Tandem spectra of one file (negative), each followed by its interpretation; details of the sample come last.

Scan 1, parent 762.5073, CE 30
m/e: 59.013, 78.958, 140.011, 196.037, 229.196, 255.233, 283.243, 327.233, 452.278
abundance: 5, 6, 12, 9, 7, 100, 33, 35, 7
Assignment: Lipid: PE 16:0_22:6 (C43H74NO8P, [M-H]-). Elutes at 2.1 min.
Assigned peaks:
  59.013: C2H3O2-
  78.958: O3P-
  140.011: C2H7NO4P-
  196.037: C5H11NO5P-
  229.196: C17H25-
  255.233: C16H31O2-
  283.243: C21H31-
  327.233: C22H31O2-
  452.278: C28H38NO4-

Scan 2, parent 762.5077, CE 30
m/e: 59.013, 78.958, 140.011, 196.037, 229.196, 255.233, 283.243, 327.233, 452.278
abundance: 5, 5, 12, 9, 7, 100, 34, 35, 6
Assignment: Head-group and chain ions give phosphatidylethanolamine: PE 16:0_22:6, C43H74NO8P, [M-H]-. Elutes at 2.2 min.
Assigned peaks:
  59.013: C2H3O2-
  78.958: O3P-
  140.011: C2H7NO4P-
  196.037: C5H11NO5P-
  229.196: C17H25-
  452.278: C28H38NO4-

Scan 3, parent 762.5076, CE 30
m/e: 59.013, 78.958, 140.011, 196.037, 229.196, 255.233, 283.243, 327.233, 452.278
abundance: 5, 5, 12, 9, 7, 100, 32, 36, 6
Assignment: PE 16:0_22:6, C43H74NO8P, [M-H]-; phosphatidylethanolamine by its class-specific fragments. Elutes at 2.3 min.
Assigned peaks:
  59.013: C2H3O2-
  78.958: O3P-
  140.011: C2H7NO4P-
  196.037: C5H11NO5P-
  229.196: C17H25-
  452.278: C28H38NO4-

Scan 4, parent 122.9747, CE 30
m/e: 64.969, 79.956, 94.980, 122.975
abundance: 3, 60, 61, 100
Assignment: C2H3O4S-; most likely C2H4O4S as [M-H]-. No structure assigned. Likely class: Organic sulfonic acids and derivatives. Elutes at 2.3 min.
Ranked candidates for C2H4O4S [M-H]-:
  Sulfoacetaldehyde, O=CCS(=O)(=O)O: 39%
  oxirane-2-sulfonic acid, O=S(=O)(O)C1CO1: 4%
  not listed: 57%
Assigned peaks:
  64.969: HO2S- (C2H2O2 lost)
  94.980: CH3O3S- (CO lost)
  122.975: C2H3O4S- precursor

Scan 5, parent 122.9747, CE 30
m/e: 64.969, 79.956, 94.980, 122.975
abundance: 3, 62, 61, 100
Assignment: C2H3O4S-; most likely C2H4O4S as [M-H]-. No structure assigned. Likely class: Organic sulfonic acids and derivatives. Elutes at 2.4 min.
Ranked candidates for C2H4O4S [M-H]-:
  Sulfoacetaldehyde, O=CCS(=O)(=O)O: 39%
  oxirane-2-sulfonic acid, O=S(=O)(O)C1CO1: 4%
  not listed: 57%
Assigned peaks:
  64.969: HO2S- (C2H2O2 lost)
  94.980: CH3O3S- (CO lost)
  122.975: C2H3O4S- precursor

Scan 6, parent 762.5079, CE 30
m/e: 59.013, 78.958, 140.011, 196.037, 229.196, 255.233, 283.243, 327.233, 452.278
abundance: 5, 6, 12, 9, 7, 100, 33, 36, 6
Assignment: PE 16:0_22:6, C43H74NO8P, [M-H]-; phosphatidylethanolamine by its class-specific fragments. Chain lengths come from the fragments; sn-positions and double-bond positions are open. Elutes at 2.4 min.
Assigned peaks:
  59.013: C2H3O2-
  78.958: O3P-
  140.011: C2H7NO4P-
  196.037: C5H11NO5P-
  229.196: C17H25-
  255.233: C16H31O2-
  283.243: C21H31-
  327.233: C22H31O2-
  452.278: C28H38NO4-

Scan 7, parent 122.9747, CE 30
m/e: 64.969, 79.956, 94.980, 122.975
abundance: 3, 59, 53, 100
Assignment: C2H3O4S-; most likely C2H4O4S as [M-H]-. No structure assigned. Likely class: Organic sulfonic acids and derivatives. Elutes at 2.4 min.
Ranked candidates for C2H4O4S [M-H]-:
  Sulfoacetaldehyde, O=CCS(=O)(=O)O: 39%
  oxirane-2-sulfonic acid, O=S(=O)(O)C1CO1: 4%
  not listed: 57%
Assigned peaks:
  64.969: HO2S- (C2H2O2 lost)
  94.980: CH3O3S- (CO lost)
  122.975: C2H3O4S- precursor

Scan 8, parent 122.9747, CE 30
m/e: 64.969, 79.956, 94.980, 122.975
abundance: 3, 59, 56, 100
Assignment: C2H3O4S-; most likely C2H4O4S as [M-H]-. No structure assigned. Likely class: Organic sulfonic acids and derivatives. Elutes at 2.5 min.
Ranked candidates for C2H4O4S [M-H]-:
  Sulfoacetaldehyde, O=CCS(=O)(=O)O: 39%
  oxirane-2-sulfonic acid, O=S(=O)(O)C1CO1: 4%
  not listed: 57%
Assigned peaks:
  64.969: HO2S- (C2H2O2 lost)
  94.980: CH3O3S- (CO lost)
  122.975: C2H3O4S- precursor

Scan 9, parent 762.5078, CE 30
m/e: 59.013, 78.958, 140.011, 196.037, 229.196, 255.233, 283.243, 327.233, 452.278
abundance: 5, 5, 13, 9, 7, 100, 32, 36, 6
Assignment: phosphatidylethanolamine; PE 16:0_22:6; C43H74NO8P; [M-H]-. Double-bond positions are not determined. Elutes at 2.5 min.
Assigned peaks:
  59.013: C2H3O2-
  78.958: O3P-
  140.011: C2H7NO4P-
  196.037: C5H11NO5P-
  229.196: C17H25-
  452.278: C28H38NO4-

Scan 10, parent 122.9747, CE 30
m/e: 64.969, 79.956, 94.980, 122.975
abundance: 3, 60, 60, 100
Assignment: C2H3O4S-; most likely C2H4O4S as [M-H]-. No structure assigned. Elutes at 2.6 min.
Ranked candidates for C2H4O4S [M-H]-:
  Sulfoacetaldehyde, O=CCS(=O)(=O)O: 39%
  oxirane-2-sulfonic acid, O=S(=O)(O)C1CO1: 4%
  not listed: 57%
Assigned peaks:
  64.969: HO2S- (C2H2O2 lost)
  94.980: CH3O3S- (CO lost)
  122.975: C2H3O4S- precursor

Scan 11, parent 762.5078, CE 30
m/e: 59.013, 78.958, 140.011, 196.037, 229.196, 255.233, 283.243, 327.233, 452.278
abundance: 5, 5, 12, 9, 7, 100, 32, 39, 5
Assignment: [M-H]- of PE 16:0_22:6, C43H74NO8P (rule-based lipid annotation). Elutes at 2.6 min.
Assigned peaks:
  59.013: C2H3O2-
  78.958: O3P-
  140.011: C2H7NO4P-
  196.037: C5H11NO5P-
  229.196: C17H25-
  255.233: C16H31O2-
  283.243: C21H31-
  327.233: C22H31O2-
  452.278: C28H38NO4-

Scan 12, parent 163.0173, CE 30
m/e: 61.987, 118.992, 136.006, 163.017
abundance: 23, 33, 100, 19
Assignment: Composition C4H7N2O3S-; not identified further. Elutes at 2.6 min.
Assigned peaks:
  118.992: C2H3N2O2S- (C2H4O lost)
  136.006: C3H6NO3S- (HCN lost)
  163.017: C4H7N2O3S- precursor

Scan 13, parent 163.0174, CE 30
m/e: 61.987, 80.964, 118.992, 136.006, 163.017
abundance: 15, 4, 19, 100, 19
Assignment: Composition C4H7N2O3S-; not identified further. Elutes at 2.7 min.
Assigned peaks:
  80.964: HO3S- (C4H6N2 lost)
  118.992: C2H3N2O2S- (C2H4O lost)
  136.006: C3H6NO3S- (HCN lost)
  163.017: C4H7N2O3S- precursor

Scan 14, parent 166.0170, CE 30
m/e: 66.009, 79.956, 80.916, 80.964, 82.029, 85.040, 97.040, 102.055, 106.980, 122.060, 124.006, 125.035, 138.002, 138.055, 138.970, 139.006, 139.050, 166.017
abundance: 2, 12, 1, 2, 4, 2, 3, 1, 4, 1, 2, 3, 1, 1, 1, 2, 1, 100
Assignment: C4H8NO4S-; most likely C4H9NO4S as [M-H]-. No structure assigned. Likely class: Organic sulfonic acids and derivatives. Elutes at 2.7 min.
Ranked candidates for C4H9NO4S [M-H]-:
  N-Acetyltaurine, CC(=O)NCCS(=O)(=O)O: 37%
  not listed: 63%
Assigned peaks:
  80.964: HO3S- (C4H7NO lost)
  82.029: C4H4NO- (H4O3S lost)
  102.055: C4H8NO2- (O2S lost)
  106.980: C2H3O3S- (C2H5NO lost)
  124.006: C2H6NO3S- (C2H2O lost)
  139.006: C3H7O4S- (HCN lost)
  166.017: C4H8NO4S- precursor

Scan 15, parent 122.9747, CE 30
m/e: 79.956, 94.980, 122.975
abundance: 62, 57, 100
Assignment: C2H3O4S-; most likely C2H4O4S as [M-H]-. No structure assigned. Likely class: Organic sulfonic acids and derivatives. Elutes at 2.7 min.
Ranked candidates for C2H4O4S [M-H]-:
  Sulfoacetaldehyde, O=CCS(=O)(=O)O: 39%
  oxirane-2-sulfonic acid, O=S(=O)(O)C1CO1: 4%
  not listed: 57%
Assigned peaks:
  94.980: CH3O3S- (CO lost)
  122.975: C2H3O4S- precursor

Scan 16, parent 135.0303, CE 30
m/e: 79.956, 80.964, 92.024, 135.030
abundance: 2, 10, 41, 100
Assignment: Composition C5H3N4O-; not identified further. Elutes at 2.7 min.
Assigned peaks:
  92.024: C4H2N3- (HNCO lost)
  135.030: C5H3N4O- precursor

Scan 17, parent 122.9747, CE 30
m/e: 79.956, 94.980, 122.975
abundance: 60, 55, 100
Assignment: C2H3O4S-; most likely C2H4O4S as [M-H]-. No structure assigned. Elutes at 2.8 min.
Ranked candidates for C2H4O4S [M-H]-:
  Sulfoacetaldehyde, O=CCS(=O)(=O)O: 39%
  oxirane-2-sulfonic acid, O=S(=O)(O)C1CO1: 4%
  not listed: 57%
Assigned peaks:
  94.980: CH3O3S- (CO lost)
  122.975: C2H3O4S- precursor

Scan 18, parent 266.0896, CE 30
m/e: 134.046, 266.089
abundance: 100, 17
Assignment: C10H12N5O4-; most likely C10H13N5O4 as [M-H]-. No structure assigned. Elutes at 2.8 min.
Ranked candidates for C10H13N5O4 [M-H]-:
  Adenosine, Nc1ncnc2c1ncn2C1OC(CO)C(O)C1O: 38%
  2-(hydroxymethyl)-5-(2-imino-1H-purin-9-yl)oxolane-3,4-diol, N=c1nc2c(c[nH]1)ncn2C1OC(CO)C(O)C1O: 8%
  Nc1nncc2c1ncn2C1OC(CO)C(O)C1O: 5%
  not listed: 49%
Assigned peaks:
  134.046: C5H4N5-
  266.089: C10H12N5O4- precursor

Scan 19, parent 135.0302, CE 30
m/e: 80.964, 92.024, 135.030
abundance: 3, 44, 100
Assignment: Composition C5H3N4O-; not identified further. Elutes at 2.8 min.
Assigned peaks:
  92.024: C4H2N3- (HNCO lost)
  135.030: C5H3N4O- precursor

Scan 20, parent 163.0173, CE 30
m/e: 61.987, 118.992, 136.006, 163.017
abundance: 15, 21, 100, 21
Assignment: Composition C4H7N2O3S-; not identified further. Elutes at 2.8 min.
Assigned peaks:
  118.992: C2H3N2O2S- (C2H4O lost)
  136.006: C3H6NO3S- (HCN lost)
  163.017: C4H7N2O3S- precursor

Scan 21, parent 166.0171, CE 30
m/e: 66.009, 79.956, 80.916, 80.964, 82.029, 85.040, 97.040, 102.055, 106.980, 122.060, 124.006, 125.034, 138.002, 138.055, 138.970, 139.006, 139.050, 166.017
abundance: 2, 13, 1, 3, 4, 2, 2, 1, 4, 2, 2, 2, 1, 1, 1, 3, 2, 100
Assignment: C4H8NO4S-; most likely C4H9NO4S as [M-H]-. No structure assigned. Likely class: Organic sulfonic acids and derivatives. Elutes at 2.8 min.
Ranked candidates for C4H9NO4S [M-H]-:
  N-Acetyltaurine, CC(=O)NCCS(=O)(=O)O: 37%
  not listed: 63%
Assigned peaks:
  80.964: HO3S- (C4H7NO lost)
  82.029: C4H4NO- (H4O3S lost)
  102.055: C4H8NO2- (O2S lost)
  106.980: C2H3O3S- (C2H5NO lost)
  124.006: C2H6NO3S- (C2H2O lost)
  139.006: C3H7O4S- (HCN lost)
  166.017: C4H8NO4S- precursor

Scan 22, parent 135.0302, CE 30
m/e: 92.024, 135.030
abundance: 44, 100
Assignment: Composition C5H3N4O-; not identified further. Elutes at 2.9 min.
Assigned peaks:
  92.024: C4H2N3- (HNCO lost)
  135.030: C5H3N4O- precursor

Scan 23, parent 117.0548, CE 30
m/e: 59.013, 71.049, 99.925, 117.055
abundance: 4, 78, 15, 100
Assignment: Composition C5H9O3-; not identified further. Likely class: Fatty Acyls. Elutes at 2.9 min.
Assigned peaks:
  59.013: C2H3O2- (C3H6O lost)
  71.049: C4H7O- (CH2O2 lost)
  117.055: C5H9O3- precursor

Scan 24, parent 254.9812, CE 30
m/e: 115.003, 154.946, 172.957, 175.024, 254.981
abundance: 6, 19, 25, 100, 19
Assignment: C6H7O9S-; most likely C6H8O9S as [M-H]-. No structure assigned. Elutes at 2.9 min.
Ranked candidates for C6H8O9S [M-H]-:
  ascorbic acid 2-sulfate, O=C1OC(C(O)CO)C(O)=C1OS(=O)(=O)O: 26%
  Ascorbic acid 3-sulfate, O=C1OC(C(O)CO)C(OS(=O)(=O)O)=C1O: 8%
  not listed: 66%
Assigned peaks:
  115.003: C4H3O4-
  175.024: C6H7O6- (SO3 lost)
  254.981: C6H7O9S- precursor

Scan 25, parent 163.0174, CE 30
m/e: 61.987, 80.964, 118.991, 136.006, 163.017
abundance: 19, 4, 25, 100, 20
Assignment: Composition C4H7N2O3S-; not identified further. Elutes at 2.9 min.
Assigned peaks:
  80.964: HO3S- (C4H6N2 lost)
  118.991: C2H3N2O2S- (C2H4O lost)
  136.006: C3H6NO3S- (HCN lost)
  163.017: C4H7N2O3S- precursor

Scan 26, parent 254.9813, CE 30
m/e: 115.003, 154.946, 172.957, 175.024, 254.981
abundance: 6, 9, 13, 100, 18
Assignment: C6H7O9S-; most likely C6H8O9S as [M-H]-. No structure assigned. Elutes at 2.9 min.
Ranked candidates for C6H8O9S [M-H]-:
  ascorbic acid 2-sulfate, O=C1OC(C(O)CO)C(O)=C1OS(=O)(=O)O: 26%
  Ascorbic acid 3-sulfate, O=C1OC(C(O)CO)C(OS(=O)(=O)O)=C1O: 8%
  not listed: 66%
Assigned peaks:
  115.003: C4H3O4-
  175.024: C6H7O6- (SO3 lost)
  254.981: C6H7O9S- precursor

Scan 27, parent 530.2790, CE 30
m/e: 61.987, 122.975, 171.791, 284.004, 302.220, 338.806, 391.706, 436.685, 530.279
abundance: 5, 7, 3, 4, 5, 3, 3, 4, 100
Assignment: Not annotated. Elutes at 3.0 min.

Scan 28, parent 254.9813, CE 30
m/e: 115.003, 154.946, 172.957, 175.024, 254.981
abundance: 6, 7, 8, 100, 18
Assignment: C6H7O9S-; most likely C6H8O9S as [M-H]-. No structure assigned. Elutes at 3.0 min.
Ranked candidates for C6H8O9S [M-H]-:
  ascorbic acid 2-sulfate, O=C1OC(C(O)CO)C(O)=C1OS(=O)(=O)O: 26%
  Ascorbic acid 3-sulfate, O=C1OC(C(O)CO)C(OS(=O)(=O)O)=C1O: 8%
  not listed: 66%
Assigned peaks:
  115.003: C4H3O4-
  175.024: C6H7O6- (SO3 lost)
  254.981: C6H7O9S- precursor

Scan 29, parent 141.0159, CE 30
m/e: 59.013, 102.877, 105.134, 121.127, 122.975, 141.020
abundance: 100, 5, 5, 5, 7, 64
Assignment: Unknown. Elutes at 3.0 min.

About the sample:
Organism or sample type: Mus musculus
MS platform: Thermo Q Exactive HF-X Orbitrap
Study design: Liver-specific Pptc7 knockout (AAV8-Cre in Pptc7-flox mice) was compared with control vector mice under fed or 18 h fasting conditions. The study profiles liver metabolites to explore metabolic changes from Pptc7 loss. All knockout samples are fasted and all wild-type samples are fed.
Extract: acetonitrile/methanol/water 4/4/2
Material: Liver
Treatment: fasting 18 h
Genotype: hepatic Pptc7 knockout
Method: HILIC negative mode
Title: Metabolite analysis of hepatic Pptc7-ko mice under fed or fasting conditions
